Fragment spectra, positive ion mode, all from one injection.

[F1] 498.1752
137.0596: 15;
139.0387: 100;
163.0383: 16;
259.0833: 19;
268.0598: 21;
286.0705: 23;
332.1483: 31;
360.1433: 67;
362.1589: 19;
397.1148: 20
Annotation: Likely formula C26H27NO9 ([M+H]+, ion C26H28NO9+). Elutes at 4.3 min.
Fragment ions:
  137.0596 C8H9O2+
  139.0387 C7H7O3+
  163.0383 C9H7O3+
  259.0833 C14H13NO4+•
  268.0598 C15H10NO4+
  286.0705 C15H12NO5+
  332.1483 C18H22NO5+
  360.1433 C19H22NO6+
  362.1589 C19H24NO6+
  397.1148 C21H19NO7+•

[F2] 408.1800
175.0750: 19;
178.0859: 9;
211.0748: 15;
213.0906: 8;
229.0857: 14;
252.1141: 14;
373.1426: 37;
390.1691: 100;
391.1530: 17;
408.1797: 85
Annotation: Likely formula C24H25NO5 ([M+H]+, ion C24H26NO5+). Likely class: Isoquinolines and derivatives. Elutes at 4.3 min.
Ranked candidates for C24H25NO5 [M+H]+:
  COc1cc2c(cc1O)C(Cc1ccc(Oc3cc(CO)ccc3O)cc1)NCC2 (in silico): 0.21
  something else: 0.79
Fragment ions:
  175.0750 C11H11O2+
  178.0859 C10H12NO2+
  211.0748 C14H11O2+
  213.0906 C14H13O2+
  229.0857 C14H13O3+
  252.1141 C17H16O2+•
  373.1426 C24H21O4+
  390.1691 C24H24NO4+
  391.1530 C24H23O5+
  408.1797 precursor

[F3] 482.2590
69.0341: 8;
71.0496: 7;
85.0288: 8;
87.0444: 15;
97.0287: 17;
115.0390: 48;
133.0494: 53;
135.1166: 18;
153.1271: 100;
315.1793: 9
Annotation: Likely formula C21H36O11 ([M+NH4]+, ion C21H40NO11+). Elutes at 4.3 min.
Fragment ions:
  69.0341 C4H5O+
  71.0496 C4H7O+
  85.0288 C4H5O2+
  87.0444 C4H7O2+
  97.0287 C5H5O2+
  115.0390 C5H7O3+
  133.0494 C5H9O4+
  135.1166 C10H15+
  153.1271 C10H17O+
  315.1793 C16H27O6+

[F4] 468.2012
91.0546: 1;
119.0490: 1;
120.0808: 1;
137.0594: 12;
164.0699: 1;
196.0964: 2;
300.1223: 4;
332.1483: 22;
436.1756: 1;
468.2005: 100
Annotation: Tentative composition C26H30NO7+. Elutes at 4.3 min.
Fragment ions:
  137.0594 C8H9O2+
  164.0699 C9H10NO2+
  196.0964 C10H14NO3+
  300.1223 C17H18NO4+
  332.1483 C18H22NO5+
  436.1756 C25H26NO6+
  468.2005 precursor

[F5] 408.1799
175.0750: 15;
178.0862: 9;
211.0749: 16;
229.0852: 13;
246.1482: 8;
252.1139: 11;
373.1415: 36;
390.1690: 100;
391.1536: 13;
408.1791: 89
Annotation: Likely formula C24H25NO5 ([M+H]+, ion C24H26NO5+). Likely class: Isoquinolines and derivatives. Elutes at 4.3 min.
Ranked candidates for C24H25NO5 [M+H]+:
  COc1cc2c(cc1O)C(Cc1ccc(Oc3cc(CO)ccc3O)cc1)NCC2 (in silico): 0.21
  something else: 0.79
Fragment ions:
  175.0750 C11H11O2+
  178.0862 C10H12NO2+
  211.0749 C14H11O2+
  229.0852 C14H13O3+
  246.1482 C15H20NO2+
  252.1139 C17H16O2+•
  390.1690 C24H24NO4+
  391.1536 C24H23O5+
  408.1791 precursor

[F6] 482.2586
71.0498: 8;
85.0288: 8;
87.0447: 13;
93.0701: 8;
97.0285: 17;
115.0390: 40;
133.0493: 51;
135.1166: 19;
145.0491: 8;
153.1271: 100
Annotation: Likely formula C21H36O11 ([M+NH4]+, ion C21H40NO11+). Elutes at 4.3 min.
Ranked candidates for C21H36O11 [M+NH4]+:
  C=CC1(C)CCC(C(C)(C)OC2OC(COC3OCC(O)(CO)C3O)C(O)C(O)C2O)O1: 0.13
  CC1(C)C2CCC(O)(COC3OC(COC4OCC(O)(CO)C4O)C(O)C(O)C3O)C1C2: 0.04
  CC1(C)OC2(C)CCC1CC2OC1OC(COC2OCC(O)(CO)C2O)C(O)C(O)C1O: 0.04
  Linalool oxide D 3-[apiosyl-(1->6)-glucoside], C=CC1(C)CCC(OC2OC(COC3OCC(O)(CO)C3O)C(O)C(O)C2O)C(C)(C)O1: 0.04
  something else: 0.75
Fragment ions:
  71.0498 C4H7O+
  85.0288 C4H5O2+
  87.0447 C4H7O2+
  93.0701 C7H9+
  97.0285 C5H5O2+
  115.0390 C5H7O3+
  133.0493 C5H9O4+
  135.1166 C10H15+
  145.0491 C6H9O4+
  153.1271 C10H17O+

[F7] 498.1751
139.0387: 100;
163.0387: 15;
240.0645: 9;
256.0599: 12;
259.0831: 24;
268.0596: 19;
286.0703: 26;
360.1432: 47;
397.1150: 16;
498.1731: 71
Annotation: Likely formula C26H27NO9 ([M+H]+, ion C26H28NO9+). Elutes at 4.3 min.
Fragment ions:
  139.0387 C7H7O3+
  163.0387 C9H7O3+
  240.0645 C14H10NO3+
  256.0599 C14H10NO4+
  259.0831 C14H13NO4+•
  268.0596 C15H10NO4+
  286.0703 C15H12NO5+
  360.1432 C19H22NO6+
  397.1150 C21H19NO7+•
  498.1731 precursor

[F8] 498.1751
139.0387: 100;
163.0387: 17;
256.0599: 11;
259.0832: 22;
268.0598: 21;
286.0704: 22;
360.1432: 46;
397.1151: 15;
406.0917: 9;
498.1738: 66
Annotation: Likely formula C26H27NO9 ([M+H]+, ion C26H28NO9+). Elutes at 4.3 min.
Fragment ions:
  139.0387 C7H7O3+
  163.0387 C9H7O3+
  256.0599 C14H10NO4+
  259.0832 C14H13NO4+•
  268.0598 C15H10NO4+
  286.0704 C15H12NO5+
  360.1432 C19H22NO6+
  397.1151 C21H19NO7+•
  498.1738 precursor

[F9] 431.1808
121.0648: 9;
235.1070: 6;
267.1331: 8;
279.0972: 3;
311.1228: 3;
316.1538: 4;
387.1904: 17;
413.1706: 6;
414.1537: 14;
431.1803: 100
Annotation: Likely formula C22H26N2O7 ([M+H]+, ion C22H27N2O7+). Elutes at 4.3 min.
Fragment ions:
  121.0648 C8H9O+
  235.1070 C12H15N2O3+
  267.1331 C13H19N2O4+
  279.0972 C13H15N2O5+
  311.1228 C14H19N2O6+
  316.1538 C18H22NO4+
  387.1904 C21H27N2O5+
  413.1706 C22H25N2O6+
  414.1537 C22H24NO7+
  431.1803 precursor

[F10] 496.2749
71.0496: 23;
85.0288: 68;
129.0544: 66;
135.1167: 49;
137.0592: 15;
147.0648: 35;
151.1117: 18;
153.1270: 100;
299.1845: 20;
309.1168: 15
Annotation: Likely formula C22H38O11 ([M+NH4]+, ion C22H42NO11+). Elutes at 4.3 min.
Fragment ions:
  71.0496 C4H7O+
  85.0288 C4H5O2+
  129.0544 C6H9O3+
  135.1167 C10H15+
  137.0592 C8H9O2+
  147.0648 C6H11O4+
  151.1117 C10H15O+
  153.1270 C10H17O+
  299.1845 C16H27O5+
  309.1168 C12H21O9+

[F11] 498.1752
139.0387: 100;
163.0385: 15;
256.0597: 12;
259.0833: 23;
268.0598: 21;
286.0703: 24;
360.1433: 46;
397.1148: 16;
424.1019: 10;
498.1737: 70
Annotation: Likely formula C26H27NO9 ([M+H]+, ion C26H28NO9+). Elutes at 4.3 min.
Fragment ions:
  139.0387 C7H7O3+
  163.0385 C9H7O3+
  256.0597 C14H10NO4+
  259.0833 C14H13NO4+•
  268.0598 C15H10NO4+
  286.0703 C15H12NO5+
  360.1433 C19H22NO6+
  397.1148 C21H19NO7+•
  424.1019 C22H18NO8+
  498.1737 precursor

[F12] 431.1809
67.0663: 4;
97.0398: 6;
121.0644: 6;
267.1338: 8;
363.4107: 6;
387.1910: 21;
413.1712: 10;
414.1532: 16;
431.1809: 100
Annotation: Tentative composition C22H27N2O7+. Elutes at 4.4 min.
Fragment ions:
  97.0398 C4H5N2O+
  121.0644 C8H9O+
  267.1338 C13H19N2O4+
  387.1910 C21H27N2O5+
  413.1712 C22H25N2O6+
  414.1532 C22H24NO7+
  431.1809 precursor

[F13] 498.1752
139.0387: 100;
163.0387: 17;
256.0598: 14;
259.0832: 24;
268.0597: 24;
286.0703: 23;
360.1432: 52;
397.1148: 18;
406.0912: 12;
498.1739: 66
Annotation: Likely formula C26H27NO9 ([M+H]+, ion C26H28NO9+). Elutes at 4.4 min.
Fragment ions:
  139.0387 C7H7O3+
  163.0387 C9H7O3+
  256.0598 C14H10NO4+
  259.0832 C14H13NO4+•
  268.0597 C15H10NO4+
  286.0703 C15H12NO5+
  360.1432 C19H22NO6+
  397.1148 C21H19NO7+•
  498.1739 precursor

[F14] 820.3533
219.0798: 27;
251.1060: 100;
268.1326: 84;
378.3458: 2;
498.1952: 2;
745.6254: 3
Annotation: No confident match or formula. Elutes at 4.4 min.

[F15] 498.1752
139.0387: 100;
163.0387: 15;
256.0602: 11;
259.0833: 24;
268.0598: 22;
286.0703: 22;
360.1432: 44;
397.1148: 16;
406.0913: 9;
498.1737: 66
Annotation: Likely formula C26H27NO9 ([M+H]+, ion C26H28NO9+). Elutes at 4.4 min.
Fragment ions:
  139.0387 C7H7O3+
  163.0387 C9H7O3+
  256.0602 C14H10NO4+
  259.0833 C14H13NO4+•
  268.0598 C15H10NO4+
  286.0703 C15H12NO5+
  360.1432 C19H22NO6+
  397.1148 C21H19NO7+•
  498.1737 precursor

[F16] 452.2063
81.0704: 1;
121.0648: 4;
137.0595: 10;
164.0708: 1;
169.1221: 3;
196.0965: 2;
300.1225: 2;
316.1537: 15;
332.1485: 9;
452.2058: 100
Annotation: Likely formula C26H29NO6 ([M+H]+, ion C26H30NO6+). Elutes at 4.4 min.
Fragment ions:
  81.0704 C6H9+
  121.0648 C8H9O+
  137.0595 C8H9O2+
  164.0708 C9H10NO2+
  169.1221 C10H17O2+
  196.0965 C10H14NO3+
  300.1225 C17H18NO4+
  316.1537 C18H22NO4+
  332.1485 C18H22NO5+
  452.2058 precursor

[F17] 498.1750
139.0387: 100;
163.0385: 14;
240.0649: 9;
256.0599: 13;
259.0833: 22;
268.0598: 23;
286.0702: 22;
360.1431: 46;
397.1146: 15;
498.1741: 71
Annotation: Likely formula C26H27NO9 ([M+H]+, ion C26H28NO9+). Elutes at 4.4 min.
Fragment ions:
  139.0387 C7H7O3+
  163.0385 C9H7O3+
  240.0649 C14H10NO3+
  256.0599 C14H10NO4+
  259.0833 C14H13NO4+•
  268.0598 C15H10NO4+
  286.0702 C15H12NO5+
  360.1431 C19H22NO6+
  397.1146 C21H19NO7+•
  498.1741 precursor

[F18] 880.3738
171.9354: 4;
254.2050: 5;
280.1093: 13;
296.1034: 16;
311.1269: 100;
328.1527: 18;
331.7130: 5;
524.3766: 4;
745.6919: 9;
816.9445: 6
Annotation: No confident match or formula. Elutes at 4.4 min.

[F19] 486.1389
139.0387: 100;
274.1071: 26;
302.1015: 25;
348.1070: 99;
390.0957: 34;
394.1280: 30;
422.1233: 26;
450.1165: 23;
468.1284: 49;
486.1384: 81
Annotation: Composition C24H24NO10+; not identified further. Elutes at 4.4 min.
Fragment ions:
  139.0387 C7H7O3+
  274.1071 C15H16NO4+
  302.1015 C16H16NO5+
  348.1070 C17H18NO7+
  390.0957 C22H16NO6+
  394.1280 C22H20NO6+
  422.1233 C23H20NO7+
  450.1165 C24H20NO8+
  468.1284 C24H22NO9+
  486.1384 precursor

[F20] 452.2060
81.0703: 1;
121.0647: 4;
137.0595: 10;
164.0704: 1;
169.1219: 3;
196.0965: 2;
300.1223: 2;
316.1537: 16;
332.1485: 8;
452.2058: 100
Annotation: Likely formula C26H29NO6 ([M+H]+, ion C26H30NO6+). Elutes at 4.4 min.
Fragment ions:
  81.0703 C6H9+
  121.0647 C8H9O+
  137.0595 C8H9O2+
  164.0704 C9H10NO2+
  169.1219 C10H17O2+
  196.0965 C10H14NO3+
  300.1223 C17H18NO4+
  316.1537 C18H22NO4+
  332.1485 C18H22NO5+
  452.2058 precursor

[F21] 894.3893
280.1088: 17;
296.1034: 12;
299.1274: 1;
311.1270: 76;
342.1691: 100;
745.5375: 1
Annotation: No annotation. Elutes at 4.4 min.

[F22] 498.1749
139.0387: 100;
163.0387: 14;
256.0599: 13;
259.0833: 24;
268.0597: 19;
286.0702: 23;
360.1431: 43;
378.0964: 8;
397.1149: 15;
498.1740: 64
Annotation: Likely formula C26H27NO9 ([M+H]+, ion C26H28NO9+). Elutes at 4.4 min.
Fragment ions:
  139.0387 C7H7O3+
  163.0387 C9H7O3+
  256.0599 C14H10NO4+
  259.0833 C14H13NO4+•
  268.0597 C15H10NO4+
  286.0702 C15H12NO5+
  360.1431 C19H22NO6+
  378.0964 C21H16NO6+
  397.1149 C21H19NO7+•
  498.1740 precursor

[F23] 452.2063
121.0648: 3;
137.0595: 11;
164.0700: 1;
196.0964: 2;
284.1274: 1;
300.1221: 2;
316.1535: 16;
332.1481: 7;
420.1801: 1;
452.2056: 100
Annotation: Likely formula C26H29NO6 ([M+H]+, ion C26H30NO6+). Elutes at 4.4 min.
Fragment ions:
  121.0648 C8H9O+
  137.0595 C8H9O2+
  164.0700 C9H10NO2+
  196.0964 C10H14NO3+
  284.1274 C17H18NO3+
  300.1221 C17H18NO4+
  316.1535 C18H22NO4+
  332.1481 C18H22NO5+
  420.1801 C25H26NO5+
  452.2056 precursor

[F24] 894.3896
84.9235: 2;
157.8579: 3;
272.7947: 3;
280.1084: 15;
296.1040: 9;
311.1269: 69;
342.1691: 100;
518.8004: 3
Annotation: Unknown. Elutes at 4.4 min.

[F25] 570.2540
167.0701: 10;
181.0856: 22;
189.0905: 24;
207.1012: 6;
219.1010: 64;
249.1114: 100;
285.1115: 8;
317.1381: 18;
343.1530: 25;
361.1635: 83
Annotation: Likely formula C27H36O12 ([M+NH4]+, ion C27H40NO12+). Elutes at 4.5 min.
Fragment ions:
  167.0701 C9H11O3+
  181.0856 C10H13O3+
  189.0905 C12H13O2+
  207.1012 C12H15O3+
  219.1010 C13H15O3+
  249.1114 C14H17O4+
  285.1115 C17H17O4+
  317.1381 C18H21O5+
  343.1530 C20H23O5+
  361.1635 C20H25O6+

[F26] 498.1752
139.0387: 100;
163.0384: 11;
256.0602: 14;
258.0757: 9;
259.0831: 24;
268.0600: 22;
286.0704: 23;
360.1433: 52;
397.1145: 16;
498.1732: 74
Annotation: Likely formula C26H27NO9 ([M+H]+, ion C26H28NO9+). Elutes at 4.5 min.
Fragment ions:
  139.0387 C7H7O3+
  163.0384 C9H7O3+
  256.0602 C14H10NO4+
  258.0757 C14H12NO4+
  259.0831 C14H13NO4+•
  268.0600 C15H10NO4+
  286.0704 C15H12NO5+
  360.1433 C19H22NO6+
  397.1145 C21H19NO7+•
  498.1732 precursor

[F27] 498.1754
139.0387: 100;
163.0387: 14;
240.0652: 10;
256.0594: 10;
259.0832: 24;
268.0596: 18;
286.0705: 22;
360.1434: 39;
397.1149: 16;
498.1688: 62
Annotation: Not annotated. Elutes at 4.5 min.

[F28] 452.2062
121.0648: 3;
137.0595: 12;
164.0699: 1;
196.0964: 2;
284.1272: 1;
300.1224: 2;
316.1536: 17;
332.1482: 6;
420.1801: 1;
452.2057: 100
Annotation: Likely formula C26H29NO6 ([M+H]+, ion C26H30NO6+). Elutes at 4.5 min.
Fragment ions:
  121.0648 C8H9O+
  137.0595 C8H9O2+
  164.0699 C9H10NO2+
  196.0964 C10H14NO3+
  284.1272 C17H18NO3+
  300.1224 C17H18NO4+
  316.1536 C18H22NO4+
  332.1482 C18H22NO5+
  420.1801 C25H26NO5+
  452.2057 precursor

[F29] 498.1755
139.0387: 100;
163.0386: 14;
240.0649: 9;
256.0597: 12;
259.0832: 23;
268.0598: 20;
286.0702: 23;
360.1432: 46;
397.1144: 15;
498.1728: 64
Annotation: Likely formula C26H27NO9 ([M+H]+, ion C26H28NO9+). Elutes at 4.5 min.
Fragment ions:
  139.0387 C7H7O3+
  163.0386 C9H7O3+
  240.0649 C14H10NO3+
  256.0597 C14H10NO4+
  259.0832 C14H13NO4+•
  268.0598 C15H10NO4+
  286.0702 C15H12NO5+
  360.1432 C19H22NO6+
  397.1144 C21H19NO7+•
  498.1728 precursor

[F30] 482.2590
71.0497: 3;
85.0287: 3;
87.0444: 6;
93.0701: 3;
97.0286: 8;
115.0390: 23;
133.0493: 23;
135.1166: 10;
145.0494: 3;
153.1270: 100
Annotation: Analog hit: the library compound | CC(O)C=CC1C(C)CC(OC2OC(COC3OCC(O)(CO)C3O)C(O)C(O)C2O)CC1(C)C | [M+NH4]+ | delta -42.0470 | -C3H6. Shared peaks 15, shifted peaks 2. That gives C21H36O11 ([M+NH4]+). The scaffold is a hypothesis. Elutes at 4.5 min.
Fragment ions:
  85.0287 C4H5O2+
  87.0444 C4H7O2+
  93.0701 C7H9+
  97.0286 C5H5O2+
  115.0390 C5H7O3+
  133.0493 C5H9O4+
  135.1166 C10H15+
  145.0494 C6H9O4+
  153.1270 C10H17O+

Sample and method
Sample origin: Neolitsea sericea
Mass spectrometer: Orbitrap Fusion
Setting: botanical garden, adult live plants
Material: stem
Project: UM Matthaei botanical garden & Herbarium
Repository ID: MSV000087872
